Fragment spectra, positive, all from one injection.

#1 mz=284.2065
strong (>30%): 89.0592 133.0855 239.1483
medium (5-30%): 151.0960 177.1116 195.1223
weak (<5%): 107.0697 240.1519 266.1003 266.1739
Ion C12H30NO6+, likely [M+NH4]+ of C12H26O6; structure open. Likely class: Organooxygen compounds. tR 127 s.
Peak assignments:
- 89.0592 C4H9O2+
- 133.0855 C6H13O3+
- 151.0960 C6H15O4+
- 195.1223 C8H19O5+ (C4H11NO lost)
- 239.1483 C10H23O6+ (C2H7N lost)
Chance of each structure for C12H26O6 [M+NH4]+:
- 52% 3,6,9,12,15-Pentaoxaheptadecan-1-ol, CCOCCOCCOCCOCCOCCO
- 48% not listed

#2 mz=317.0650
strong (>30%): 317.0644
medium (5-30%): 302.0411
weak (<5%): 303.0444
Ion formula C16H13O7+; adduct and structure open. Likely class: Flavonoids. tR 337 s.
Peak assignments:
- 302.0411 C15H10O7+•
- 317.0644 precursor

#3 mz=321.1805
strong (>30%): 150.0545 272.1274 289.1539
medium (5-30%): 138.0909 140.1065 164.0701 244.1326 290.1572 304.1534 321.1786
Ion C17H25N2O4+, likely [M+H]+ of C17H24N2O4; structure open. tR 353 s.
Peak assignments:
- 138.0909 C8H12NO+
- 140.1065 C8H14NO+
- 150.0545 C8H8NO2+
- 164.0701 C9H10NO2+
- 244.1326 C15H18NO2+ (C2H7NO2 lost)
- 272.1274 C16H18NO3+ (CH7NO lost)
- 289.1539 C16H21N2O3+ (CH4O lost)
- 304.1534 C17H22NO4+ (NH3 lost)
- 321.1786 precursor

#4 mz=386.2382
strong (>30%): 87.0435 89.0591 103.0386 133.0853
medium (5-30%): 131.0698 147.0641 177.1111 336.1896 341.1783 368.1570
Ion C16H36NO9+, likely [M+NH4]+ of C16H32O9; structure open. Likely class: Carboxylic acids and derivatives. tR 180 s.
Peak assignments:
- 87.0435 C4H7O2+
- 89.0591 C4H9O2+
- 103.0386 C4H7O3+
- 131.0698 C6H11O3+
- 133.0853 C6H13O3+
- 147.0641 C6H11O4+
- 177.1111 C8H17O4+
- 341.1783 C14H29O9+ (C2H7N lost)
Chance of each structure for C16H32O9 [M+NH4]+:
- 47% CCOC(=O)COCCOCCOCCOCCOCCOCCO
- 4% COC(=O)CCOCCOCCOCCOCCOCCOCCO
- 3% OCCOCCOCCOC=COCCOCCOCCOCCO (in silico)
- 46% not listed

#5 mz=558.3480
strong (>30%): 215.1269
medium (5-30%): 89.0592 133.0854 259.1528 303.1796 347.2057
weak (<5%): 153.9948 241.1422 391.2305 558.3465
Ion C25H52NO12+, likely [M+NH4]+ of C25H48O12; structure open. tR 357 s.
Peak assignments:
- 89.0592 C4H9O2+
- 133.0854 C6H13O3+
- 215.1269 C11H19O4+
- 259.1528 C13H23O5+
- 303.1796 C15H27O6+
- 558.3465 precursor
Chance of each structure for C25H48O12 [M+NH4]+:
- 13% O=C(O)CCCCCCCC(=O)OCCOCCOCCOCCOCCOCCOCCOCCO (in silico)
- 9% O=C(CCCCCCCC(=O)OCCOCCOCCOCCO)OCCOCCOCCOCCO (in silico)
- 78% not listed

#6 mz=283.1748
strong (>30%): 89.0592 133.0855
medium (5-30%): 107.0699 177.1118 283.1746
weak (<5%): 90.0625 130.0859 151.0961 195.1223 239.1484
C12H26O7, seen as [M+H]+. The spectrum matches Hexaethylene glycol, O(CCO)CCOCCOCCOCCOCCO (MSI level 2). Class: Organic oxygen compounds / Organooxygen compounds. tR 157 s.
Peak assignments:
- 89.0592 C4H9O2+ (*CCOCCO)
- 133.0855 C6H13O3+ (*CCOCCOCCO)
- 151.0961 C6H15O4+ (*OCCOCCOCCO)
- 177.1118 C8H17O4+ (*CCOCCOCCOCCO)
- 195.1223 C8H19O5+ (*OCCOCCOCCOCCO)
- 239.1484 C10H23O6+ (C2H4O lost)
- 283.1746 precursor

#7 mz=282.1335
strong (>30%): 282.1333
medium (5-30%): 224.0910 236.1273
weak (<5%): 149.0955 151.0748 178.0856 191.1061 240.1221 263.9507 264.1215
Ion C14H20NO5+, likely [M+H]+ of C14H19NO5; structure open. Likely class: Carboxylic acids and derivatives. tR 99 s.
Peak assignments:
- 149.0955 C10H13O+
- 151.0748 C9H11O2+
- 178.0856 C10H12NO2+
- 191.1061 C12H15O2+ (C2H5NO3 lost)
- 224.0910 C11H14NO4+ (C3H6O lost)
- 236.1273 C13H18NO3+ (CH2O2 lost)
- 240.1221 C12H18NO4+ (C2H2O lost)
- 264.1215 C14H18NO4+ (H2O lost)
- 282.1333 precursor
Chance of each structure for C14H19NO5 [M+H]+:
- 22% CC(=O)C=CC=C(C)C1CNC(C(=O)O)C1CC(=O)O (in silico)
- 78% not listed

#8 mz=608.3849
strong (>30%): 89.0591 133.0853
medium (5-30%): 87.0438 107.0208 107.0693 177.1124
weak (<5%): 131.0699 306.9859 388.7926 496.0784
HO-PEG13-OH, OCCOCCOCCOCCOCCOCCOCCOCCOCCOCCOCCOCCOCCO; C26H54O14, [M+NH4]+. No standard was run. Likely class: Organooxygen compounds. tR 249 s.
Peak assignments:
- 87.0438 C4H7O2+
- 89.0591 C4H9O2+ (*CCOCCO)
- 107.0693 C4H11O3+ (*OCCOCCO)
- 131.0699 C6H11O3+
- 133.0853 C6H13O3+ (*CCOCCOCCO)
- 177.1124 C8H17O4+ (*CCOCCOCCOCCO)
Chance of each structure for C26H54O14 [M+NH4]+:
- 95% HO-PEG13-OH, OCCOCCOCCOCCOCCOCCOCCOCCOCCOCCOCCOCCOCCO
- 5% not listed

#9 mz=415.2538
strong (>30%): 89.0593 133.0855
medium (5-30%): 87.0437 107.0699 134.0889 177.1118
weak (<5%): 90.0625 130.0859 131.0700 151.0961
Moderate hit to Nonaethylene glycol, OCCOCCOCCOCCOCCOCCOCCOCCOCCO; C18H38O10 as [M+H]+. The formula is firmer than the structure. (Organooxygen compounds). tR 208 s.
Peak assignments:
- 87.0437 C4H7O2+
- 89.0593 C4H9O2+
- 107.0699 C4H11O3+
- 131.0700 C6H11O3+
- 133.0855 C6H13O3+
- 177.1118 C8H17O4+

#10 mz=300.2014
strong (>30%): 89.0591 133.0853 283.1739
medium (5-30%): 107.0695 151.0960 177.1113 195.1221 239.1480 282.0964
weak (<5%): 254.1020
Hexaethylene glycol, OCCOCCOCCOCCOCCOCCO; C12H26O7, [M+NH4]+. No standard was run. Likely class: Organooxygen compounds. tR 157 s.
Peak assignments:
- 89.0591 C4H9O2+ (*CCOCCO)
- 107.0695 C4H11O3+ (*OCCOCCO)
- 133.0853 C6H13O3+ (*CCOCCOCCO)
- 151.0960 C6H15O4+ (*OCCOCCOCCO)
- 195.1221 C8H19O5+ (*OCCOCCOCCOCCO)
- 239.1480 C10H23O6+ (*OCCOCCOCCOCCOCCO)
- 283.1739 C12H27O7+ (NH3 lost)
Chance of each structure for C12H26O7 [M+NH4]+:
- 94% Hexaethylene glycol, OCCOCCOCCOCCOCCOCCO
- 6% not listed

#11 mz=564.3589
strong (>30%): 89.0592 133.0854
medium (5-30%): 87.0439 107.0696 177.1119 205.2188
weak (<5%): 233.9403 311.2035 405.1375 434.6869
dodecaethylene glycol, OCCOCCOCCOCCOCCOCCOCCOCCOCCOCCOCCOCCO; C24H50O13, [M+NH4]+. No standard was run. Likely class: Organooxygen compounds. tR 240 s.
Peak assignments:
- 87.0439 C4H7O2+
- 89.0592 C4H9O2+ (*CCOCCO)
- 107.0696 C4H11O3+ (*OCCOCCO)
- 133.0854 C6H13O3+ (*CCOCCOCCO)
- 177.1119 C8H17O4+ (*CCOCCOCCOCCO)
Chance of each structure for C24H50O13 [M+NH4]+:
- 94% dodecaethylene glycol, OCCOCCOCCOCCOCCOCCOCCOCCOCCOCCOCCOCCO
- 6% not listed

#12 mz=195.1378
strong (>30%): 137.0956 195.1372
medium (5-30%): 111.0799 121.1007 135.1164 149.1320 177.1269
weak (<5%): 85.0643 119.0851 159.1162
Ion formula C12H19O2+; adduct and structure open. tR 358 s.
Peak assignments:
- 85.0643 C5H9O+
- 111.0799 C7H11O+ (C5H8O lost)
- 121.1007 C9H13+ (C3H6O2 lost)
- 135.1164 C10H15+ (C2H4O2 lost)
- 137.0956 C9H13O+ (C3H6O lost)
- 149.1320 C11H17+ (CH2O2 lost)
- 177.1269 C12H17O+ (H2O lost)
- 195.1372 precursor

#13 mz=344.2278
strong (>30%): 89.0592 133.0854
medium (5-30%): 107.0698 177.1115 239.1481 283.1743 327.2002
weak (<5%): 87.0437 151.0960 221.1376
heptaethylene glycol, OCCOCCOCCOCCOCCOCCOCCO; C14H30O8, [M+NH4]+. No standard was run. Likely class: Organooxygen compounds. tR 176 s.
Peak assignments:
- 89.0592 C4H9O2+ (*CCOCCO)
- 107.0698 C4H11O3+ (*OCCOCCO)
- 133.0854 C6H13O3+ (*CCOCCOCCO)
- 177.1115 C8H17O4+ (*CCOCCOCCOCCO)
- 239.1481 C10H23O6+ (*OCCOCCOCCOCCOCCO)
- 283.1743 C12H27O7+ (*OCCOCCOCCOCCOCCOCCO)
- 327.2002 C14H31O8+ (NH3 lost)
Chance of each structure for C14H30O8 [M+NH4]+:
- 96% heptaethylene glycol, OCCOCCOCCOCCOCCOCCOCCO
- 4% not listed

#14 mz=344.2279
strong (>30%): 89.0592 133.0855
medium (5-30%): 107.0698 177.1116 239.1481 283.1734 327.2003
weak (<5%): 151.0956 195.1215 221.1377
heptaethylene glycol, OCCOCCOCCOCCOCCOCCOCCO; C14H30O8, [M+NH4]+. No standard was run. Likely class: Organooxygen compounds. tR 177 s.
Peak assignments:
- 89.0592 C4H9O2+ (*CCOCCO)
- 107.0698 C4H11O3+ (*OCCOCCO)
- 133.0855 C6H13O3+ (*CCOCCOCCO)
- 177.1116 C8H17O4+ (*CCOCCOCCOCCO)
- 239.1481 C10H23O6+ (*OCCOCCOCCOCCOCCO)
- 283.1734 C12H27O7+ (*OCCOCCOCCOCCOCCOCCO)
- 327.2003 C14H31O8+ (NH3 lost)
Chance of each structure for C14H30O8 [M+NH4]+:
- 96% heptaethylene glycol, OCCOCCOCCOCCOCCOCCOCCO
- 4% not listed

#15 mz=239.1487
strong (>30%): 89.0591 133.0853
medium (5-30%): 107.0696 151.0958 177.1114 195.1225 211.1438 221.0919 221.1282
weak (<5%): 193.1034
Ion formula C10H23O6+; adduct and structure open. Likely class: Organooxygen compounds. May be an in-source fragment. tR 106 s.
Peak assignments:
- 89.0591 C4H9O2+
- 107.0696 C4H11O3+
- 133.0853 C6H13O3+
- 151.0958 C6H15O4+ (C4H8O2 lost)
- 177.1114 C8H17O4+ (C2H6O2 lost)
- 195.1225 C8H19O5+ (C2H4O lost)

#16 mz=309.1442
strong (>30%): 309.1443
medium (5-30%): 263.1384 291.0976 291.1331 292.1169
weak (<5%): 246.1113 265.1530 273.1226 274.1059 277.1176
Ion formula C15H21N2O5+; adduct and structure open. tR 147 s.
Peak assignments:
- 246.1113 C14H16NO3+ (CH5NO2 lost)
- 263.1384 C14H19N2O3+ (CH2O2 lost)
- 265.1530 C14H21N2O3+ (CO2 lost)
- 273.1226 C15H17N2O3+ (2 H2O lost)
- 274.1059 C15H16NO4+ (H2O + NH3 lost)
- 277.1176 C14H17N2O4+ (CH4O lost)
- 291.1331 C15H19N2O4+ (H2O lost)
- 292.1169 C15H18NO5+ (NH3 lost)
- 309.1443 precursor

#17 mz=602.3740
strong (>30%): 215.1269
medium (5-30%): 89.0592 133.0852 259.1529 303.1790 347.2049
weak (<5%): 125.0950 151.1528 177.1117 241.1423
Ion C27H56NO13+, likely [M+NH4]+ of C27H52O13; structure open. tR 360 s.
Peak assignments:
- 89.0592 C4H9O2+
- 133.0852 C6H13O3+
- 215.1269 C11H19O4+
- 259.1529 C13H23O5+
- 303.1790 C15H27O6+
Chance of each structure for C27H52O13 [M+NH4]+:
- 15% O=C(O)CCCCCCCC(=O)OCCOCCOCCOCCOCCOCCOCCOCCOCCO (in silico)
- 7% O=C(CCCCCCCC(=O)OCCOCCOCCOCCOCCO)OCCOCCOCCOCCO (in silico)
- 78% not listed

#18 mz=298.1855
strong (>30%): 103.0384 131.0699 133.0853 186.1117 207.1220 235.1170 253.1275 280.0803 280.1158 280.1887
Ion formula C12H28NO7+; adduct and structure open. tR 133 s.
Peak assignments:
- 103.0384 C4H7O3+
- 131.0699 C6H11O3+
- 133.0853 C6H13O3+
- 186.1117 C9H16NO3+
- 207.1220 C9H19O5+ (C3H9NO2 lost)
- 235.1170 C10H19O6+ (C2H9NO lost)
- 253.1275 C10H21O7+ (C2H7N lost)

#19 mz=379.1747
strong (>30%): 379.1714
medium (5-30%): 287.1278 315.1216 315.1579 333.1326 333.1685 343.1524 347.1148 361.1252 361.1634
Ion C20H27O7+, likely [M+H]+ of C20H26O7; structure open. tR 290 s.
Peak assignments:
- 287.1278 C17H19O4+ (C3H8O3 lost)
- 315.1216 C18H19O5+ (C2H8O2 lost)
- 315.1579 C19H23O4+ (CH2O2 + H2O lost)
- 333.1326 C18H21O6+ (C2H6O lost)
- 333.1685 C19H25O5+ (CH2O2 lost)
- 343.1524 C20H23O5+ (2 H2O lost)
- 361.1634 C20H25O6+ (H2O lost)
- 379.1714 precursor

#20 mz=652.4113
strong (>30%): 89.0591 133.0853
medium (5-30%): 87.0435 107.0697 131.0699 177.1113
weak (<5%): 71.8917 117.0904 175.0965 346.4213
C28H58O15, [M+NH4]+: HO-PEG14-OH or an isomer (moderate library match). OCCOCCOCCOCCOCCOCCOCCOCCOCCOCCOCCOCCOCCOCCO. tR 258 s.
Peak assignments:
- 87.0435 C4H7O2+
- 89.0591 C4H9O2+
- 117.0904 C6H13O2+
- 131.0699 C6H11O3+
- 133.0853 C6H13O3+
- 175.0965 C8H15O4+
- 177.1113 C8H17O4+

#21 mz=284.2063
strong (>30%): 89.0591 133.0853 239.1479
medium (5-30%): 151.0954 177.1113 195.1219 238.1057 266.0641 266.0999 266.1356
Ion C12H30NO6+, likely [M+NH4]+ of C12H26O6; structure open. Likely class: Organooxygen compounds. tR 104 s.
Peak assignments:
- 89.0591 C4H9O2+
- 133.0853 C6H13O3+
- 151.0954 C6H15O4+
- 195.1219 C8H19O5+ (C4H11NO lost)
- 239.1479 C10H23O6+ (C2H7N lost)
Chance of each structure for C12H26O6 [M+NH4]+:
- 41% 3,6,9,12,15-Pentaoxaheptadecan-1-ol, CCOCCOCCOCCOCCOCCO
- 59% not listed

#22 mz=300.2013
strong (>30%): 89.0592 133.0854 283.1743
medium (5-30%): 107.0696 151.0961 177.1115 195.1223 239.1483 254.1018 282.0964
Hexaethylene glycol, OCCOCCOCCOCCOCCOCCO; C12H26O7, [M+NH4]+. No standard was run. Likely class: Organooxygen compounds. tR 156 s.
Peak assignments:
- 89.0592 C4H9O2+ (*CCOCCO)
- 107.0696 C4H11O3+ (*OCCOCCO)
- 133.0854 C6H13O3+ (*CCOCCOCCO)
- 151.0961 C6H15O4+ (*OCCOCCOCCO)
- 195.1223 C8H19O5+ (*OCCOCCOCCOCCO)
- 239.1483 C10H23O6+ (*OCCOCCOCCOCCOCCO)
- 283.1743 C12H27O7+ (NH3 lost)
Chance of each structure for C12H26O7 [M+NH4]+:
- 93% Hexaethylene glycol, OCCOCCOCCOCCOCCOCCO
- 7% not listed

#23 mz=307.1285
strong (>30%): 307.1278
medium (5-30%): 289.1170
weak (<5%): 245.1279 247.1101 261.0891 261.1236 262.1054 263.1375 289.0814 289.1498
Ion formula C15H19N2O5+; adduct and structure open. tR 98 s.
Peak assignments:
- 245.1279 C14H17N2O2+ (CH2O3 lost)
- 261.1236 C14H17N2O3+ (CH2O2 lost)
- 262.1054 C14H16NO4+ (CH3NO lost)
- 263.1375 C14H19N2O3+ (CO2 lost)
- 289.1170 C15H17N2O4+ (H2O lost)
- 307.1278 precursor

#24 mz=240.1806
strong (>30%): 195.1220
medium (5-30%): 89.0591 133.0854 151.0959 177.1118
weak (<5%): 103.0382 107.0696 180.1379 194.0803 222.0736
Ion C10H26NO5+, likely [M+NH4]+ of C10H22O5; structure open. Likely class: Organooxygen compounds. tR 95 s.
Peak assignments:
- 89.0591 C4H9O2+
- 107.0696 C4H11O3+
- 151.0959 C6H15O4+ (C4H11NO lost)
- 177.1118 C8H17O4+ (C2H9NO lost)
- 195.1220 C8H19O5+ (C2H7N lost)
Chance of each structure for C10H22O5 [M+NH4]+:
- 43% 3,6,9,12-Tetraoxatetradecan-1-ol, CCOCCOCCOCCOCCO
- 57% not listed

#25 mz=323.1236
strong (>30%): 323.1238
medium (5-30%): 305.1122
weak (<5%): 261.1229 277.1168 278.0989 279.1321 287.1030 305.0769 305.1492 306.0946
Ion formula C15H19N2O6+; adduct and structure open. tR 98 s.
Peak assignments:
- 261.1229 C14H17N2O3+ (CH2O3 lost)
- 277.1168 C14H17N2O4+ (CH2O2 lost)
- 279.1321 C14H19N2O4+ (CO2 lost)
- 287.1030 C15H15N2O4+ (2 H2O lost)
- 305.1122 C15H17N2O5+ (H2O lost)
- 306.0946 C15H16NO6+ (NH3 lost)
- 323.1238 precursor

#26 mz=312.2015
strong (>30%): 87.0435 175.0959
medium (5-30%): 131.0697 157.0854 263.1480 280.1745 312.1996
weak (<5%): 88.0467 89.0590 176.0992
Ion C13H30NO7+, likely [M+NH4]+ of C13H26O7; structure open. Likely class: Organooxygen compounds. tR 216 s.
Peak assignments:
- 87.0435 C4H7O2+
- 131.0697 C6H11O3+
- 157.0854 C8H13O3+
- 263.1480 C12H23O6+ (CH7NO lost)
- 280.1745 C12H26NO6+ (CH4O lost)
- 312.1996 precursor
Chance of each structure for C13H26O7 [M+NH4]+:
- 18% COCCOCCOCCOCCOCCOC(C)=O
- 7% 2-methoxy-1,4,7,10,13,16-hexaoxacyclooctadecane, COC1COCCOCCOCCOCCOCCO1
- 3% COCCOCCOCCOCCOCCOCC=O
- 72% not listed

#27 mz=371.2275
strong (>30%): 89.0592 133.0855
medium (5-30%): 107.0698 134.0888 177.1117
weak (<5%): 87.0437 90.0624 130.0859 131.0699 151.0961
Ion formula C16H35O9+; adduct and structure open. Likely class: Organooxygen compounds. tR 192 s.
Peak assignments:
- 89.0592 C4H9O2+
- 107.0698 C4H11O3+
- 133.0855 C6H13O3+
- 177.1117 C8H17O4+

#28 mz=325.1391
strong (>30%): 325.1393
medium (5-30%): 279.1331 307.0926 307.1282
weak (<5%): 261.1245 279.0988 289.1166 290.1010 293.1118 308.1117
Ion C15H21N2O6+, likely [M+H]+ of C15H20N2O6; structure open. tR 121 s.
Peak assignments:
- 279.1331 C14H19N2O4+ (CH2O2 lost)
- 289.1166 C15H17N2O4+ (2 H2O lost)
- 290.1010 C15H16NO5+ (H2O + NH3 lost)
- 293.1118 C14H17N2O5+ (CH4O lost)
- 307.1282 C15H19N2O5+ (H2O lost)
- 308.1117 C15H18NO6+ (NH3 lost)
- 325.1393 precursor

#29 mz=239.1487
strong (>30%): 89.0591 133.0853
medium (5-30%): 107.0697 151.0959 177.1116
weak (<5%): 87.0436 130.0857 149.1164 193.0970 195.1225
Ion formula C10H23O6+; adduct and structure open. Likely class: Organooxygen compounds. May be an in-source fragment. tR 126 s.
Peak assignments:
- 89.0591 C4H9O2+
- 107.0697 C4H11O3+
- 133.0853 C6H13O3+
- 151.0959 C6H15O4+ (C4H8O2 lost)
- 177.1116 C8H17O4+ (C2H6O2 lost)
- 195.1225 C8H19O5+ (C2H4O lost)

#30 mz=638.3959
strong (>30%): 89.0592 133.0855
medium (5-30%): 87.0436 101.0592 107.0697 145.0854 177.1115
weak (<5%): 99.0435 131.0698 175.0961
Ion C27H60NO15+, likely [M+NH4]+ of C27H56O15; structure open. Likely class: Glycerolipids. tR 237 s.
Peak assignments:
- 87.0436 C4H7O2+
- 89.0592 C4H9O2+
- 101.0592 C5H9O2+
- 107.0697 C4H11O3+
- 133.0855 C6H13O3+
- 145.0854 C7H13O3+
- 177.1115 C8H17O4+
Chance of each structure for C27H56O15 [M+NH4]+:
- 11% OCCOCCOCCOCCOCCOCCOCCOCCOCCOCCOCCOCOCCOCCO
- 10% OCCOCCOCCOCCOCCOCCOCC(O)COCCOCCOCCOCCOCCOCCO (in silico)
- 79% not listed

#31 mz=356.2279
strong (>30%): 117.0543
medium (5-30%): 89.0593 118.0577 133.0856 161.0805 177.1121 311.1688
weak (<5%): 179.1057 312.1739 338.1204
Ion C15H34NO8+, likely [M+NH4]+ of C15H30O8; structure open. tR 202 s.
Peak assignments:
- 89.0593 C4H9O2+
- 117.0543 C5H9O3+
- 133.0856 C6H13O3+
- 161.0805 C7H13O4+
- 177.1121 C8H17O4+
- 179.1057 C11H15O2+
- 311.1688 C13H27O8+ (C2H7N lost)
Chance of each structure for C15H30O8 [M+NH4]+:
- 30% CCOCCOCCOCCOCCOCCOCC(=O)OC
- 4% CCOC(=O)CCOCCOCCOCCOCCOCCO
- 66% not listed

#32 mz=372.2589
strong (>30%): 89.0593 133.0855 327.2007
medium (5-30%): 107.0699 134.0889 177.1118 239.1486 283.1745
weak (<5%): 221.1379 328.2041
Ion C16H38NO8+, likely [M+NH4]+ of C16H34O8; structure open. Likely class: Organooxygen compounds. tR 177 s.
Peak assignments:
- 89.0593 C4H9O2+
- 107.0699 C4H11O3+
- 133.0855 C6H13O3+
- 177.1118 C8H17O4+
- 239.1486 C10H23O6+
- 283.1745 C12H27O7+ (C4H11NO lost)
- 327.2007 C14H31O8+ (C2H7N lost)
Chance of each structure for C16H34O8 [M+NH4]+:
- 30% CCOCCOCCOCCOCCOCCOCCOCCO
- 70% not listed

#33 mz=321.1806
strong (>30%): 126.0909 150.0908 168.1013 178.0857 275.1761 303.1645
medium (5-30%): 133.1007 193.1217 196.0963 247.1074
Ion formula C17H25N2O4+; adduct and structure open. tR 315 s.
Peak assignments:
- 126.0909 C7H12NO+
- 133.1007 C10H13+
- 150.0908 C9H12NO+
- 168.1013 C9H14NO2+
- 178.0857 C10H12NO2+
- 193.1217 C12H17O2+
- 196.0963 C10H14NO3+
- 247.1074 C13H15N2O3+ (C4H10O lost)

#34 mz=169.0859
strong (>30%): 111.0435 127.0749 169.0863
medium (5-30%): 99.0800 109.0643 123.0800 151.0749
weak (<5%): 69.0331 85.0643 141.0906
Ion formula C9H13O3+; adduct and structure open. tR 190 s.
Peak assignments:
- 69.0331 C4H5O+
- 85.0643 C5H9O+ (C4H4O2 lost)
- 99.0800 C6H11O+ (C3H2O2 lost)
- 109.0643 C7H9O+ (C2H4O2 lost)
- 111.0435 C6H7O2+ (C3H6O lost)
- 123.0800 C8H11O+ (CH2O2 lost)
- 127.0749 C7H11O2+ (C2H2O lost)
- 141.0906 C8H13O2+ (CO lost)
- 151.0749 C9H11O2+ (H2O lost)
- 169.0863 precursor

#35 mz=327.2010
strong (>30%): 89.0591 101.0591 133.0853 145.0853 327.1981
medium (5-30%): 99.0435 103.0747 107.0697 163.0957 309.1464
Ion formula C14H31O8+; adduct and structure open. tR 169 s.
Peak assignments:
- 89.0591 C4H9O2+
- 99.0435 C5H7O2+
- 101.0591 C5H9O2+
- 103.0747 C5H11O2+
- 107.0697 C4H11O3+
- 133.0853 C6H13O3+
- 145.0853 C7H13O3+
- 163.0957 C7H15O4+
- 327.1981 precursor

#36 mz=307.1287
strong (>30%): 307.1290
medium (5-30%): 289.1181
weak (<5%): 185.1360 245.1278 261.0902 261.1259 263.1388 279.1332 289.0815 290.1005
Ion formula C15H19N2O5+; adduct and structure open. tR 102 s.
Peak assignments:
- 245.1278 C14H17N2O2+ (CH2O3 lost)
- 263.1388 C14H19N2O3+ (CO2 lost)
- 279.1332 C14H19N2O4+ (CO lost)
- 289.1181 C15H17N2O4+ (H2O lost)
- 290.1005 C15H16NO5+ (NH3 lost)
- 307.1290 precursor

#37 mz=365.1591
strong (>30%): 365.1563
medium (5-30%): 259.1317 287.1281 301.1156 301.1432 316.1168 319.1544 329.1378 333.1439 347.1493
Ion C19H25O7+, likely [M+H]+ of C19H24O7; structure open. tR 323 s.
Peak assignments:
- 259.1317 C16H19O3+
- 287.1281 C17H19O4+ (C2H6O3 lost)
- 301.1432 C18H21O4+ (CH2O2 + H2O lost)
- 319.1544 C18H23O5+ (CH2O2 lost)
- 329.1378 C19H21O5+ (2 H2O lost)
- 347.1493 C19H23O6+ (H2O lost)
- 365.1563 precursor

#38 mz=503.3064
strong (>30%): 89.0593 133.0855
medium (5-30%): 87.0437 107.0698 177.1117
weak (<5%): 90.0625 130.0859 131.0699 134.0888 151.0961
[M+H]+ of undecaethylene glycol (C22H46O12); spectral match. OCCOCCOCCOCCOCCOCCOCCOCCOCCOCCOCCO Regioisomers cannot be ruled out by MS2. (Organic oxygen compounds / Organooxygen compounds). tR 232 s.
Peak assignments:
- 87.0437 C4H7O2+
- 89.0593 C4H9O2+ (*CCOCCO)
- 107.0698 C4H11O3+ (*OCCOCCO)
- 131.0699 C6H11O3+
- 133.0855 C6H13O3+ (*CCOCCOCCO)
- 177.1117 C8H17O4+ (*CCOCCOCCOCCO)

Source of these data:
Source given for the study: environmental samples
Mass spectrometer: LTQ Orbitrap Elite
Material: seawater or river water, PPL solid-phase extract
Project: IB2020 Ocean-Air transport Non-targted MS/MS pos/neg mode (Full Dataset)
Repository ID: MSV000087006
